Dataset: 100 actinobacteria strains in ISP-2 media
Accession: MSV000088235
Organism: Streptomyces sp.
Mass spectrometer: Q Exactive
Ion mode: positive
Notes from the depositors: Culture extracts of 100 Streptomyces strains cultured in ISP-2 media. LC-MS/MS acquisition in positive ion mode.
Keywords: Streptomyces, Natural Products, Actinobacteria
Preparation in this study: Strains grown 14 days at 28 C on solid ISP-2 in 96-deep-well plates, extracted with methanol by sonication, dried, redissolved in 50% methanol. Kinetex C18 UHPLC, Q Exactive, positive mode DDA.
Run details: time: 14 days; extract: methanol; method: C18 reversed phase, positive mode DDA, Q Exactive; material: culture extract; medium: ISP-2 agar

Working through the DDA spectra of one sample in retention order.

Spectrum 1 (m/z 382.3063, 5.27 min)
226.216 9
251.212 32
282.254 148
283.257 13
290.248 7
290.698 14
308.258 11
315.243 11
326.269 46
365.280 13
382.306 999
Likely formula C21H39N3O3 ([M+H]+, ion C21H40N3O3+).
Peaks: 382.306 C21H40N3O3+ precursor; 365.280 C21H37N2O3+ (loss of NH3); 326.269 C19H36NO3+ (loss of C2H4N2); 315.243 C20H31N2O+ (loss of CH9NO2); 308.258 C19H34NO2+ (loss of C2H6N2O); 290.248 C19H32NO+ (loss of C2H8N2O2); 282.254 C16H32N3O+ (loss of C5H8O2); 251.212 C15H27N2O+ (loss of C6H13NO2); 226.216 C14H28NO+ (loss of C7H12N2O2)

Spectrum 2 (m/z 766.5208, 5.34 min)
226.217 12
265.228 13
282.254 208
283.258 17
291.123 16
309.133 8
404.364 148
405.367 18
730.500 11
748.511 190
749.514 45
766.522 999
Unknown.

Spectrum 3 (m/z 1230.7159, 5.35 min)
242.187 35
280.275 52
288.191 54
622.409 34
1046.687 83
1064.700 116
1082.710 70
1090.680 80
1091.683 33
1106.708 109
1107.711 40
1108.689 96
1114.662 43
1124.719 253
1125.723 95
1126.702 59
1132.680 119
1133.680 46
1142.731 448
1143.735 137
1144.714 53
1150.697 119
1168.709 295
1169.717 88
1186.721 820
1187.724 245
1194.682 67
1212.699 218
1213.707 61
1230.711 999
No confident match or formula.

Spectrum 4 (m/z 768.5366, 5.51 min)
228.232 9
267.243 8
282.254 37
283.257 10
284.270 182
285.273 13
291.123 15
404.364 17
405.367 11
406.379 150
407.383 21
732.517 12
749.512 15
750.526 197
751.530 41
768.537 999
No confident match or formula.

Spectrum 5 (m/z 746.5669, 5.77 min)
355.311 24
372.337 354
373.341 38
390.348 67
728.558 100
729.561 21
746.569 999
No annotation.

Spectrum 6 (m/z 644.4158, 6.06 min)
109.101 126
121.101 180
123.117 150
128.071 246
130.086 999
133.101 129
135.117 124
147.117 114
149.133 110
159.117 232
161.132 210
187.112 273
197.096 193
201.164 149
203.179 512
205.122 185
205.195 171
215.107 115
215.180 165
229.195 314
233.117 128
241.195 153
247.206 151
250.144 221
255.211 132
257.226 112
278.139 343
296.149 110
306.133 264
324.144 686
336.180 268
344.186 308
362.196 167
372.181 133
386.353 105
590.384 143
Ion formula C37H58NO8+; adduct and structure open.
Peaks: 590.384 C37H52NO5+ (loss of 3 H2O); 372.181 C21H26NO5+; 362.196 C20H28NO5+; 344.186 C20H26NO4+; 336.180 C18H26NO5+; 324.144 C16H22NO6+; 306.133 C16H20NO5+; 296.149 C15H22NO5+; 278.139 C15H20NO4+; 257.226 C19H29+; 255.211 C19H27+; 250.144 C14H20NO3+; 247.206 C17H27O+; 241.195 C18H25+; 233.117 C14H17O3+; 229.195 C17H25+; 215.180 C16H23+; 215.107 C14H15O2+; 205.195 C15H25+; 205.122 C13H17O2+; 203.179 C15H23+; 201.164 C15H21+; 197.096 C14H13O+; 187.112 C13H15O+; 161.132 C12H17+; 159.117 C12H15+; 149.133 C11H17+; 147.117 C11H15+; 135.117 C10H15+; 133.101 C10H13+; 130.086 C6H12NO2+; 128.071 C6H10NO2+; 123.117 C9H15+; 121.101 C9H13+; 109.101 C8H13+

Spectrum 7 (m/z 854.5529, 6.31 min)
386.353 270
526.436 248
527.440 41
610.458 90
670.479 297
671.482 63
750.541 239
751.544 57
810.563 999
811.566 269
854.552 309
Unassigned.

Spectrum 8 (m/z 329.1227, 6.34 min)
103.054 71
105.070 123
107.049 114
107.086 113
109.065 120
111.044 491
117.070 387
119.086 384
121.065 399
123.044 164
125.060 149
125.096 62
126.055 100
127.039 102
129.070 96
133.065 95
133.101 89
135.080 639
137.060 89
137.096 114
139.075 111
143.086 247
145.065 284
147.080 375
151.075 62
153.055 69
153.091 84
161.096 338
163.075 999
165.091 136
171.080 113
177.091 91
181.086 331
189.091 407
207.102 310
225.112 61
Likely formula C15H20O8 ([M+H]+, ion C15H21O8+).
Peaks: 225.112 C12H17O4+ (loss of C3H4O4); 207.102 C12H15O3+ (loss of C3H6O5); 189.091 C12H13O2+ (loss of C3H8O6); 181.086 C10H13O3+ (loss of C5H8O5); 177.091 C11H13O2+ (loss of C4H8O6); 171.080 C12H11O+ (loss of C3H10O7); 165.091 C10H13O2+ (loss of C5H8O6); 163.075 C10H11O2+ (loss of C5H10O6); 161.096 C11H13O+ (loss of C4H8O7); 153.091 C9H13O2+ (loss of C6H8O6); 153.055 C8H9O3+ (loss of C7H12O5); 151.075 C9H11O2+ (loss of C6H10O6); 147.080 C10H11O+ (loss of C5H10O7); 145.065 C10H9O+ (loss of C5H12O7); 143.086 C11H11+ (loss of C4H10O8); 139.075 C8H11O2+ (loss of C7H10O6); 137.096 C9H13O+ (loss of C6H8O7); 137.060 C8H9O2+ (loss of C7H12O6); 135.080 C9H11O+ (loss of C6H10O7); 133.101 C10H13+ (loss of C5H8O8); 133.065 C9H9O+ (loss of C6H12O7); 129.070 C10H9+; 127.039 C6H7O3+; 125.096 C8H13O+; 125.060 C7H9O2+; 123.044 C7H7O2+; 121.065 C8H9O+; 119.086 C9H11+; 117.070 C9H9+; 111.044 C6H7O2+; 109.065 C7H9O+; 107.086 C8H11+; 107.049 C7H7O+; 105.070 C8H9+; 103.054 C8H7+

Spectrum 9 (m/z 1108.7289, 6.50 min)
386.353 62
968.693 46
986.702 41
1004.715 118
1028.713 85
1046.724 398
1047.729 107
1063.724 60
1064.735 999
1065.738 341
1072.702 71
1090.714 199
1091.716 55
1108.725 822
No annotation.

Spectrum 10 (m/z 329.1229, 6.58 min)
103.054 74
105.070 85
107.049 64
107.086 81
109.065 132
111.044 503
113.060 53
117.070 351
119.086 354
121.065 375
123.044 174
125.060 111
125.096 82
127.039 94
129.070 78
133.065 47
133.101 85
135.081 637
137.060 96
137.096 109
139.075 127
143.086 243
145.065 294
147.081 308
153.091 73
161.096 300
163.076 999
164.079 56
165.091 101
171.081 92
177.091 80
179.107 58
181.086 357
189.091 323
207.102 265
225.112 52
Likely formula C15H20O8 ([M+H]+, ion C15H21O8+).
Peaks: 225.112 C12H17O4+ (loss of C3H4O4); 207.102 C12H15O3+ (loss of C3H6O5); 189.091 C12H13O2+ (loss of C3H8O6); 181.086 C10H13O3+ (loss of C5H8O5); 179.107 C11H15O2+ (loss of C4H6O6); 177.091 C11H13O2+ (loss of C4H8O6); 171.081 C12H11O+ (loss of C3H10O7); 165.091 C10H13O2+ (loss of C5H8O6); 163.076 C10H11O2+ (loss of C5H10O6); 161.096 C11H13O+ (loss of C4H8O7); 153.091 C9H13O2+ (loss of C6H8O6); 147.081 C10H11O+ (loss of C5H10O7); 145.065 C10H9O+ (loss of C5H12O7); 143.086 C11H11+ (loss of C4H10O8); 139.075 C8H11O2+ (loss of C7H10O6); 137.096 C9H13O+ (loss of C6H8O7); 137.060 C8H9O2+ (loss of C7H12O6); 135.081 C9H11O+ (loss of C6H10O7); 133.101 C10H13+ (loss of C5H8O8); 133.065 C9H9O+ (loss of C6H12O7); 129.070 C10H9+; 127.039 C6H7O3+; 125.096 C8H13O+; 125.060 C7H9O2+; 123.044 C7H7O2+; 121.065 C8H9O+; 119.086 C9H11+; 117.070 C9H9+; 113.060 C6H9O2+; 111.044 C6H7O2+; 109.065 C7H9O+; 107.086 C8H11+; 107.049 C7H7O+; 105.070 C8H9+; 103.054 C8H7+

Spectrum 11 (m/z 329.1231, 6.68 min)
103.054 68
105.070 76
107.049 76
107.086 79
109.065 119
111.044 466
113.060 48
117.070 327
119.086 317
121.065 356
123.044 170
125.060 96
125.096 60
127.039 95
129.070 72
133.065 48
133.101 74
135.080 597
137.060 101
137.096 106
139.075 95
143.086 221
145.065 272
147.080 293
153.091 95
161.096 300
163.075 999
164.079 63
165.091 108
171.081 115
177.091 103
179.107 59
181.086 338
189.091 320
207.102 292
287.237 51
Likely formula C15H20O8 ([M+H]+, ion C15H21O8+).
Peaks: 207.102 C12H15O3+ (loss of C3H6O5); 189.091 C12H13O2+ (loss of C3H8O6); 181.086 C10H13O3+ (loss of C5H8O5); 179.107 C11H15O2+ (loss of C4H6O6); 177.091 C11H13O2+ (loss of C4H8O6); 171.081 C12H11O+ (loss of C3H10O7); 165.091 C10H13O2+ (loss of C5H8O6); 163.075 C10H11O2+ (loss of C5H10O6); 161.096 C11H13O+ (loss of C4H8O7); 153.091 C9H13O2+ (loss of C6H8O6); 147.080 C10H11O+ (loss of C5H10O7); 145.065 C10H9O+ (loss of C5H12O7); 143.086 C11H11+ (loss of C4H10O8); 139.075 C8H11O2+ (loss of C7H10O6); 137.096 C9H13O+ (loss of C6H8O7); 137.060 C8H9O2+ (loss of C7H12O6); 135.080 C9H11O+ (loss of C6H10O7); 133.101 C10H13+ (loss of C5H8O8); 133.065 C9H9O+ (loss of C6H12O7); 129.070 C10H9+; 127.039 C6H7O3+; 125.096 C8H13O+; 125.060 C7H9O2+; 123.044 C7H7O2+; 121.065 C8H9O+; 119.086 C9H11+; 117.070 C9H9+; 113.060 C6H9O2+; 111.044 C6H7O2+; 109.065 C7H9O+; 107.086 C8H11+; 107.049 C7H7O+; 105.070 C8H9+; 103.054 C8H7+

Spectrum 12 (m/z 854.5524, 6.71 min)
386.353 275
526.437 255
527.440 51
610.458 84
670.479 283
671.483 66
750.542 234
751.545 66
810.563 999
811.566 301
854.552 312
Unassigned.

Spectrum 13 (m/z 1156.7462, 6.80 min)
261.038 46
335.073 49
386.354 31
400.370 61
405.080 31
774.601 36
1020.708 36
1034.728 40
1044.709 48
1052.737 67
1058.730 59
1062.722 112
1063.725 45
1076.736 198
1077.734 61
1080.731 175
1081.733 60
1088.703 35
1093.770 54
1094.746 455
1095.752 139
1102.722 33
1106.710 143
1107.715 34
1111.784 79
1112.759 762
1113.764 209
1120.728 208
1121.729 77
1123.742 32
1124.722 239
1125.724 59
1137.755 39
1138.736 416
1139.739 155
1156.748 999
Ion formula C60H106N3O18+; adduct and structure open. Likely class: Macrolides and analogues.
Peaks: 1156.748 C60H106N3O18+ precursor; 1138.736 C60H104N3O17+ (loss of H2O); 1124.722 C59H102N3O17+ (loss of CH4O); 1120.728 C60H102N3O16+ (loss of 2 H2O); 1112.759 C59H106N3O16+ (loss of CO2); 1106.710 C59H100N3O16+ (loss of CH6O2); 1102.722 C58H104NO18+ (loss of C2H2N2); 1094.746 C59H104N3O15+ (loss of CH2O3); 1088.703 C59H98N3O15+ (loss of CH8O3); 1080.731 C58H102N3O15+ (loss of C2H4O3); 1076.736 C59H102N3O14+ (loss of CH4O4); 1062.722 C58H100N3O14+ (loss of C2H6O4); 1052.737 C57H102N3O14+ (loss of C3H4O4); 1044.709 C58H98N3O13+ (loss of C2H8O5); 1020.708 C56H98N3O13+ (loss of C4H8O5); 774.601 C45H80N3O7+

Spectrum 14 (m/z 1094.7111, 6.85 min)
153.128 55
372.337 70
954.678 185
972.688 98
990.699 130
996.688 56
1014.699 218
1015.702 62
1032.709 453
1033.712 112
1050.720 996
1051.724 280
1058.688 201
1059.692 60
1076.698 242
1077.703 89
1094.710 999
Likely formula C58H99N3O16 ([M+H]+, ion C58H100N3O16+).
Peaks: 1094.710 C58H100N3O16+ precursor; 1076.698 C58H98N3O15+ (loss of H2O); 1058.688 C58H96N3O14+ (loss of 2 H2O); 1050.720 C57H100N3O14+ (loss of CO2); 1032.709 C57H98N3O13+ (loss of CH2O3); 1014.699 C57H96N3O12+ (loss of CH4O4); 996.688 C57H94N3O11+ (loss of CH6O5); 990.699 C55H96N3O12+ (loss of C3H4O4); 972.688 C55H94N3O11+ (loss of C3H6O5); 954.678 C55H92N3O10+ (loss of C3H8O6); 372.337 C24H42N3+; 153.128 C10H17O+

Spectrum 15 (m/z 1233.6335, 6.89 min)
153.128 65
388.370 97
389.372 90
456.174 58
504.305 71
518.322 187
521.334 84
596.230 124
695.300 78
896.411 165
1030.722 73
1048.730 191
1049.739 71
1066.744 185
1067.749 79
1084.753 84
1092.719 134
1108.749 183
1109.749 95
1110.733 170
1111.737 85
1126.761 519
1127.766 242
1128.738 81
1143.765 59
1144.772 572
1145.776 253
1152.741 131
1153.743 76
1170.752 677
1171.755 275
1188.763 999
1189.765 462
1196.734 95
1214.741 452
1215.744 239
Unknown.

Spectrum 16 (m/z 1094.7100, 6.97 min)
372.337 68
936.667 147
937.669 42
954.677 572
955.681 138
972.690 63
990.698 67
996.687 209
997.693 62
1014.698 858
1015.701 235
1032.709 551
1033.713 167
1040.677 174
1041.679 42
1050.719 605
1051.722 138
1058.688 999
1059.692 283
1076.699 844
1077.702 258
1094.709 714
Likely formula C58H99N3O16 ([M+H]+, ion C58H100N3O16+).
Peaks: 1094.709 C58H100N3O16+ precursor; 1076.699 C58H98N3O15+ (loss of H2O); 1058.688 C58H96N3O14+ (loss of 2 H2O); 1050.719 C57H100N3O14+ (loss of CO2); 1040.677 C58H94N3O13+ (loss of 3 H2O); 1032.709 C57H98N3O13+ (loss of CH2O3); 1014.698 C57H96N3O12+ (loss of CH4O4); 996.687 C57H94N3O11+ (loss of CH6O5); 990.698 C55H96N3O12+ (loss of C3H4O4); 972.690 C55H94N3O11+ (loss of C3H6O5); 954.677 C55H92N3O10+ (loss of C3H8O6); 936.667 C55H90N3O9+ (loss of C3H10O7); 372.337 C24H42N3+

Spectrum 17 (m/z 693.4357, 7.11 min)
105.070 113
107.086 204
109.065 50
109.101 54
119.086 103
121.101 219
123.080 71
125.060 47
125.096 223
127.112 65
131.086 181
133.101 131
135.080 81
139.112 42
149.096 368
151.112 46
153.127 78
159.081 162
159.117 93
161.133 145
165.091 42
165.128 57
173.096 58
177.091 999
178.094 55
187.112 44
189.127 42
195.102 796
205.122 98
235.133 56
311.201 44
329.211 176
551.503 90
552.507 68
Ion formula C42H61O8+; adduct and structure open.
Peaks: 329.211 C21H29O3+; 311.201 C21H27O2+; 235.133 C14H19O3+; 205.122 C13H17O2+; 195.102 C11H15O3+; 189.127 C13H17O+; 187.112 C13H15O+; 177.091 C11H13O2+; 173.096 C12H13O+; 165.128 C11H17O+; 165.091 C10H13O2+; 161.133 C12H17+; 159.117 C12H15+; 159.081 C11H11O+; 153.127 C10H17O+; 151.112 C10H15O+; 149.096 C10H13O+; 139.112 C9H15O+; 135.080 C9H11O+; 133.101 C10H13+; 131.086 C10H11+; 127.112 C8H15O+; 125.096 C8H13O+; 125.060 C7H9O2+; 123.080 C8H11O+; 121.101 C9H13+; 119.086 C9H11+; 109.101 C8H13+; 109.065 C7H9O+; 107.086 C8H11+; 105.070 C8H9+

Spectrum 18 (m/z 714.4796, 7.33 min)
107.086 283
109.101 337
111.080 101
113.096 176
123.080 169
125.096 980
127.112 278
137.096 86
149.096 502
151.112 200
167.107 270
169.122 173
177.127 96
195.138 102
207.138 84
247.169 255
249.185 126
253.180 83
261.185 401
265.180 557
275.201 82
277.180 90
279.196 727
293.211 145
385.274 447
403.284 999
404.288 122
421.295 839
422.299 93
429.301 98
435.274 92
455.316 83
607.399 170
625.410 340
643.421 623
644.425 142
Likely formula C38H64O11 ([M+NH4]+, ion C38H68NO11+).
Peaks: 643.421 C38H59O8+ (loss of H9NO3); 625.410 C38H57O7+ (loss of H11NO4); 435.274 C25H39O6+; 421.295 C25H41O5+; 403.284 C25H39O4+; 385.274 C25H37O3+; 293.211 C18H29O3+; 279.196 C17H27O3+; 277.180 C17H25O3+; 275.201 C18H27O2+; 265.180 C16H25O3+; 261.185 C17H25O2+; 253.180 C15H25O3+; 249.185 C16H25O2+; 247.169 C16H23O2+; 207.138 C13H19O2+; 195.138 C12H19O2+; 177.127 C12H17O+; 169.122 C10H17O2+; 167.107 C10H15O2+; 151.112 C10H15O+; 149.096 C10H13O+; 137.096 C9H13O+; 127.112 C8H15O+; 125.096 C8H13O+; 123.080 C8H11O+; 113.096 C7H13O+; 111.080 C7H11O+; 109.101 C8H13+; 107.086 C8H11+
